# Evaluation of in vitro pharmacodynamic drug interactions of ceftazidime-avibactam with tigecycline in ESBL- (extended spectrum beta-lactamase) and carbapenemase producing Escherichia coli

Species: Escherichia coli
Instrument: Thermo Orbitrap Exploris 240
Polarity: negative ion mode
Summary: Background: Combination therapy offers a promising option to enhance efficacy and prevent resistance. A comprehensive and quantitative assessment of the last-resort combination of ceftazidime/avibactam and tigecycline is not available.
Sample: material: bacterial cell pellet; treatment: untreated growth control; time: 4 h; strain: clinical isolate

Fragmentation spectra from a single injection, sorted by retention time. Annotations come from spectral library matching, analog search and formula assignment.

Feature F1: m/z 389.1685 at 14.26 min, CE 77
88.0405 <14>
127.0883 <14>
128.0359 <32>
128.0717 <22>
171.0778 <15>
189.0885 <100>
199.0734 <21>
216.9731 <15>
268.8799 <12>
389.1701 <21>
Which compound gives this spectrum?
Composition C15H25N4O8-; not identified further. Confidence 0.99.
Assigned peaks: 389.1701: C15H25N4O8- precursor | 199.0734: C8H11N2O4- | 189.0885: C7H13N2O4- | 171.0778: C7H11N2O3- | 128.0717: C6H10NO2- | 128.0359: C5H6NO3- | 127.0883: C6H11N2O- | 88.0405: C3H6NO2-

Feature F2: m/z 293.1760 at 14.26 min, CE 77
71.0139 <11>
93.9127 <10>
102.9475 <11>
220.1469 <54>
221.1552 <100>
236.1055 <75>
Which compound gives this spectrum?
Composition C17H25O4-; not identified further. Confidence 1.00.
Assigned peaks: 236.1055: C13H16O4-• | 221.1552: C14H21O2- (C3H4O2 lost) | 220.1469: C14H20O2-• | 71.0139: C3H3O2-

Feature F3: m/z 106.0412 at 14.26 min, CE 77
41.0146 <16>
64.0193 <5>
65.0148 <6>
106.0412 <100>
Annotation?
Composition C5H4N3-; not identified further. Confidence 1.00.
Assigned peaks: 106.0412: C5H4N3- precursor | 65.0148: C3HN2- (C2H3N lost) | 64.0193: C4H2N- (CH2N2 lost)

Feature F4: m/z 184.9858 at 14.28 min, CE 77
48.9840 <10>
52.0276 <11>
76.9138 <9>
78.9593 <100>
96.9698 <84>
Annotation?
C3H6O7P-; most likely C3H7O7P as [M-H]-. No structure assigned. Confidence 0.97.
Assigned peaks: 96.9698: H2O4P- (C3H4O3 lost) | 78.9593: O3P-
Candidates for C3H7O7P [M-H]-, with the chance of each: 3-phosphoglyceric acid, O=C(O)C(O)COP(=O)(O)O, p=0.10 | 2-phosphoglyceric acid, O=C(O)C(CO)OP(=O)(O)O, p=0.10 | not listed, p=0.80

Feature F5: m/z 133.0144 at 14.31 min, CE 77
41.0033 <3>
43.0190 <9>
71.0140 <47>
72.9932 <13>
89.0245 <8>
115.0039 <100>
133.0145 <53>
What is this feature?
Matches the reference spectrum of Malic acid. Formula C4H6O5, ion [M-H]-, structure C(O)(CC(=O)O)C(=O)O. (Organic acids and derivatives / Hydroxy acids and derivatives).
Assigned peaks: 133.0145: C4H5O5- precursor | 115.0039: C4H3O4- (H2O lost) | 89.0245: C3H5O3- (CO2 lost) | 72.9932: C2HO3- (C2H4O2 lost) | 71.0140: C3H3O2- (CH2O3 lost) | 43.0190: C2H3O- (C2H2O4 lost) | 41.0033: C2HO- (C2H4O4 lost)
